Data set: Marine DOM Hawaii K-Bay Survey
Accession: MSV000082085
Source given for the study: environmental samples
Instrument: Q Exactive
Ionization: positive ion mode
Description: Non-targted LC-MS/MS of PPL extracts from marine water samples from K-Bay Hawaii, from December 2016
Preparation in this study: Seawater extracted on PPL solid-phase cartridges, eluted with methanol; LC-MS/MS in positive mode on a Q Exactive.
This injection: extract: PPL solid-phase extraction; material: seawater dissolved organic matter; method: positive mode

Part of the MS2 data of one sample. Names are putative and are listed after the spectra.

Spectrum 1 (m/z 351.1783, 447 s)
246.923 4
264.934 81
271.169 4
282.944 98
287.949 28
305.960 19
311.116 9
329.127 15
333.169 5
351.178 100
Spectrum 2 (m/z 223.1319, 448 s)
81.070 44 C6H9+
93.070 42 C7H9+
95.086 41 C7H11+
107.086 27 C8H11+
111.044 42 C6H7O2+
121.065 19 C8H9O+
121.101 20 C9H13+
125.060 36 C7H9O2+ loss of C6H10O
135.117 19 C10H15+ loss of C3H4O3
139.075 41 C8H11O2+ loss of C5H8O
145.101 19 C11H13+ loss of C2H6O3
159.117 22 C12H15+ loss of CH2O2 + H2O
163.076 22 C10H11O2+ loss of C3H8O
163.112 25 C11H15O+ loss of C2H4O2
165.055 21 C9H9O3+ loss of C4H10
177.128 29 C12H17O+ loss of CH2O2
205.123 24 C13H17O2+ loss of H2O
223.132 100 C13H19O3+ precursor
Spectrum 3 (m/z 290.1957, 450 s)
81.070 22 C6H9+
85.065 36 C5H9O+
95.086 14 C7H11+
111.044 30 C6H7O2+
135.117 20 C10H15+
139.075 17 C8H11O2+
159.117 44 C12H15+
173.081 27 C8H13O4+
177.127 100 C12H17O+
178.131 17
195.138 28 C12H19O2+ loss of C2H9NO3
205.122 24 C13H17O2+ loss of CH11NO3
209.154 84 C13H21O2+ loss of CH7NO3
210.157 17
223.133 52 C13H19O3+ loss of CH9NO2
237.148 21 C14H21O3+ loss of 2 H2O + NH3
241.143 22 C13H21O4+ loss of CH7NO
255.159 28 C14H23O4+ loss of H2O + NH3
Spectrum 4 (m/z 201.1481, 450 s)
81.070 100 C6H9+
85.065 23 C5H9O+
93.070 27 C7H9+
95.086 77 C7H11+
97.101 18 C7H13+
105.034 90
105.070 16 C8H9+ loss of C3H12O3
107.086 18 C8H11+ loss of C3H10O3
109.065 15 C7H9O+ loss of C4H12O2
109.101 21 C8H13+ loss of C3H8O3
123.117 16 C9H15+ loss of C2H6O3
137.133 81 C10H17+ loss of CH2O2 + H2O
138.062 17
147.117 54 C11H15+ loss of 3 H2O
165.128 16 C11H17O+ loss of 2 H2O
185.154 55
191.059 36
201.149 35 C11H21O3+ precursor
Spectrum 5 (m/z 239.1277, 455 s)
105.034 100 C7H5O+
106.037 9
163.075 92 C10H11O2+ loss of C3H8O2
164.079 13
Spectrum 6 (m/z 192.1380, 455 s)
100.076 6 C5H10NO+ (piece *C(=O)N(CC)CC)
119.049 100 C8H7O+ (piece *C(=O)c1cccc(C)c1)
120.053 11
192.138 72 C12H18NO+ precursor
Spectrum 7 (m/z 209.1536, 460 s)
81.070 25 C6H9+
84.960 15
93.070 22 C7H9+
95.086 15 C7H11+
97.065 21 C6H9O+
105.070 18 C8H9+
107.086 29 C8H11+
109.065 19 C7H9O+
121.101 15 C9H13+ loss of C4H8O2
131.086 19 C10H11+ loss of C3H10O2
133.101 60 C10H13+ loss of C3H8O2
147.117 56 C11H15+ loss of C2H6O2
149.096 15 C10H13O+ loss of C3H8O
149.133 100 C11H17+ loss of C2H4O2
151.112 32 C10H15O+ loss of C3H6O
173.133 29 C13H17+ loss of 2 H2O
191.143 48 C13H19O+ loss of H2O
209.154 91 C13H21O2+ precursor
Spectrum 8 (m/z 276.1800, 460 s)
107.086 8 C8H11+
111.044 72 C6H7O2+
112.047 6
121.101 15 C9H13+
131.086 13 C10H11+
143.070 4 C7H11O3+
149.096 59 C10H13O+
150.099 8
153.091 7
167.107 7 C10H15O2+
177.091 16 C11H13O2+ loss of C2H13NO3
181.122 15 C11H17O2+ loss of C2H9NO3
195.102 100 C11H15O3+ loss of C2H11NO2
196.105 16
213.112 13 C11H17O4+ loss of C2H9NO
227.128 65 C12H19O4+ loss of CH7NO
228.131 12
259.131 4
Spectrum 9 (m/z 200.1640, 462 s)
81.070 100 C6H9+
85.065 51 C5H9O+
91.054 11 C7H7+
95.086 96 C7H11+
99.080 10 C6H11O+
105.070 16 C8H9+ loss of C3H13NO2
119.086 15 C9H11+ loss of C2H11NO2
121.101 14 C9H13+ loss of C2H9NO2
123.117 19 C9H15+ loss of C2H7NO2
128.951 33
135.945 11
137.132 13 C10H17+ loss of CH5NO2
146.961 25
147.117 55 C11H15+ loss of 2 H2O + NH3
148.120 10
158.962 10
165.127 39 C11H17O+ loss of H2O + NH3
183.138 20 C11H19O2+ loss of NH3
Spectrum 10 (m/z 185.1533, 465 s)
75.044 10 C3H7O2+
79.054 9 C6H7+
81.070 29 C6H9+
83.086 14 C6H11+
84.960 23
85.065 49 C5H9O+
93.070 33 C7H9+ loss of C4H12O2
95.086 73 C7H11+ loss of C4H10O2
97.101 11 C7H13+ loss of C4H8O2
107.086 34 C8H11+ loss of C3H10O2
109.101 100 C8H13+ loss of C3H8O2
110.105 11
111.080 10 C7H11O+ loss of C4H10O
121.101 18 C9H13+ loss of C2H8O2
123.117 16 C9H15+ loss of C2H6O2
149.133 38 C11H17+ loss of 2 H2O
167.143 42 C11H19O+ loss of H2O
185.154 51 C11H21O2+ precursor
Spectrum 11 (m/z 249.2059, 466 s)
81.070 6 C6H9+
95.049 14 C6H7O+
99.081 8 C6H11O+
101.096 13 C6H13O+
107.086 6 C8H11+
115.075 7 C6H11O2+
115.112 24 C7H15O+
117.091 100 C6H13O2+
118.094 10
119.086 5 C9H11+
137.060 6
151.076 5
161.096 5
173.154 13 C10H21O2+ loss of C3H8O2
175.134 8 C9H19O3+ loss of C4H10O
179.107 5
209.131 22
231.138 9
Spectrum 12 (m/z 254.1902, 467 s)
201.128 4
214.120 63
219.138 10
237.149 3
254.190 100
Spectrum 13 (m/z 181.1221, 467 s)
79.054 2 C6H7+
81.070 3 C6H9+
93.070 5 C7H9+ loss of C4H8O2
95.049 2
95.086 6 C7H11+ loss of C4H6O2
107.086 13 C8H11+ loss of C3H6O2
121.065 2 C8H9O+ loss of C3H8O
121.101 10 C9H13+ loss of C2H4O2
123.080 3 C8H11O+ loss of C3H6O
125.060 3 C7H9O2+ loss of C4H8
135.117 21 C10H15+ loss of CH2O2
136.120 3
139.039 2
139.075 5 C8H11O2+ loss of C3H6
145.101 5 C11H13+ loss of 2 H2O
163.112 18 C11H15O+ loss of H2O
164.115 3
181.122 100 C11H17O2+ precursor
Spectrum 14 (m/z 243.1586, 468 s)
81.070 23 C6H9+
95.086 33 C7H11+
105.070 14 C8H9+
119.086 23 C9H11+
123.080 19 C8H11O+
133.101 20 C10H13+
135.117 14 C10H15+
137.132 17 C10H17+
147.117 13 C11H15+ loss of C2H8O4
161.133 80 C12H17+ loss of CH6O4
162.136 14
171.117 18 C13H15+ loss of H8O4
179.143 48 C12H19O+ loss of CH2O2 + H2O
189.127 28 C13H17O+ loss of 3 H2O
207.138 22 C13H19O2+ loss of 2 H2O
209.154 30
225.149 16 C13H21O3+ loss of H2O
243.159 100 C13H23O4+ precursor
Spectrum 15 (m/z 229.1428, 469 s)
85.065 10 C5H9O+
91.054 17 C7H7+
105.070 10 C8H9+
107.086 12 C8H11+
109.101 20 C8H13+
130.123 68
133.101 100 C10H13+ loss of C2H8O4
134.105 13
137.096 21 C9H13O+ loss of C3H8O3
151.112 58 C10H15O+ loss of C2H6O3
152.115 9
161.096 25 C11H13O+ loss of CH8O3
169.122 50 C10H17O2+ loss of C2H4O2
179.107 34 C11H15O2+ loss of CH6O2
195.138 13
197.117 17 C11H17O3+ loss of CH4O
215.128 92 C11H19O4+ loss of CH2
216.131 16
Spectrum 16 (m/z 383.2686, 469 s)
119.049 29 C8H7O+
192.138 100 C12H18NO+
193.142 15
Spectrum 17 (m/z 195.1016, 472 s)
79.055 31 C6H7+
81.070 35 C6H9+
91.054 36 C7H7+
93.070 57 C7H9+
107.086 62 C8H11+ loss of C3H4O3
121.065 22 C8H9O+ loss of C3H6O2
121.101 64 C9H13+ loss of C2H2O3
125.060 25 C7H9O2+ loss of C4H6O
125.096 85 C8H13O+ loss of C3H2O2
131.086 100 C10H11+ loss of CH2O2 + H2O
135.081 36 C9H11O+ loss of C2H4O2
135.117 41
139.112 25 C9H15O+ loss of C2O2
149.096 78 C10H13O+ loss of CH2O2
153.091 66 C9H13O2+ loss of C2H2O
167.107 81 C10H15O2+ loss of CO
177.091 29 C11H13O2+ loss of H2O
195.101 72 C11H15O3+ precursor
Spectrum 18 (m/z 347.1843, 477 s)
81.070 10 C6H9+
93.070 9 C7H9+
95.086 11 C7H11+
97.065 9 C6H9O+
99.044 8 C5H7O2+
107.086 9 C8H11+
109.101 8 C8H13+
113.060 8 C6H9O2+
115.075 10 C6H11O2+
121.101 8 C9H13+
151.076 11 C9H11O2+
167.107 9 C10H15O2+
171.102 7 C9H15O3+
199.133 7 C11H19O3+
283.169 7 C19H23O2+ loss of CH2O2 + H2O
301.179 9 C19H25O3+ loss of CH2O2
329.174 13 C20H25O4+ loss of H2O
347.184 100 C20H27O5+ precursor
Spectrum 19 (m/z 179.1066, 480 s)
91.054 38 C7H7+ loss of C4H8O2
93.070 14 C7H9+ loss of C4H6O2
95.049 14 C6H7O+ loss of C5H8O
97.991 30
105.033 19 C7H5O+ loss of C4H10O
105.070 27 C8H9+ loss of C3H6O2
116.002 18
119.049 11 C8H7O+ loss of C3H8O
119.086 23 C9H11+ loss of C2H4O2
120.053 21
121.065 17 C8H9O+ loss of C3H6O
133.101 100 C10H13+ loss of CH2O2
134.105 15
143.086 19 C11H11+ loss of 2 H2O
151.112 22 C10H15O+ loss of CO
161.096 72 C11H13O+ loss of H2O
162.100 12
179.107 59 C11H15O2+ precursor
Spectrum 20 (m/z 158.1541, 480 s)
88.076 5 C4H10NO+ loss of C5H10
97.008 2
102.091 36 C5H12NO+ loss of C4H8
103.095 2
106.992 2
116.107 2 C6H14NO+ loss of C3H6
125.003 4
128.951 2
158.154 100 C9H20NO+ precursor

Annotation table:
1 (351.1783): Unknown.
2 (223.1319): Ion formula C13H19O3+; adduct and structure open. Co-elutes with 3, which gives this ion as a fragment: possibly formed in the source.
3 (290.1957): Ion C14H28NO5+, likely [M+NH4]+ of C14H24O5; structure open. Estimated probability 0.95.
4 (201.1481): Ion C11H21O3+, likely [M+H]+ of C11H20O3; structure open. Estimated probability 0.98.
5 (239.1277): Ion C13H19O4+, likely [M+H]+ of C13H18O4; structure open. Class: Benzene and substituted derivatives.
6 (192.1380): C12H17NO, seen as [M+H]+. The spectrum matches DEET, CCN(CC)C(=O)c1cccc(C)c1 (MSI level 2).
7 (209.1536): Ion formula C13H21O2+; adduct and structure open. Estimated probability 1.00.
8 (276.1800): Ion C13H26NO5+, likely [M+NH4]+ of C13H22O5; structure open. Estimated probability 0.96.
Possible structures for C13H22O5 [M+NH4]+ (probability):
dimethyl 6-oxoundecanedioate, COC(=O)CCCCC(=O)CCCCC(=O)OC (24%)
not listed (76%)
9 (200.1640): Ion formula C11H22NO2+; adduct and structure open.
10 (185.1533): Ion C11H21O2+, likely [M+H]+ of C11H20O2; structure open.
11 (249.2059): Ion C13H29O4+, likely [M+H]+ of C13H28O4; structure open. Class: Organooxygen compounds. Estimated probability 0.94.
12 (254.1902): No confident match or formula.
13 (181.1221): [M+H]+, C11H16O2, CC1(C)CCCC2(C)OC(=O)C=C12, Dihydroactinidiolide [level 2]
14 (243.1586): Ion formula C13H23O4+; adduct and structure open.
15 (229.1428): Ion C12H21O4+, likely [M+H]+ of C12H20O4; structure open. Estimated probability 0.96.
16 (383.2686): Ion formula C24H35N2O2+; adduct and structure open. Estimated probability 1.00.
17 (195.1016): Ion formula C11H15O3+; adduct and structure open. Estimated probability 1.00.
18 (347.1843): Ion formula C20H27O5+; adduct and structure open.
19 (179.1066): Ion formula C11H15O2+; adduct and structure open.
20 (158.1541): Ion C9H20NO+, likely [M+H]+ of C9H19NO; structure open.
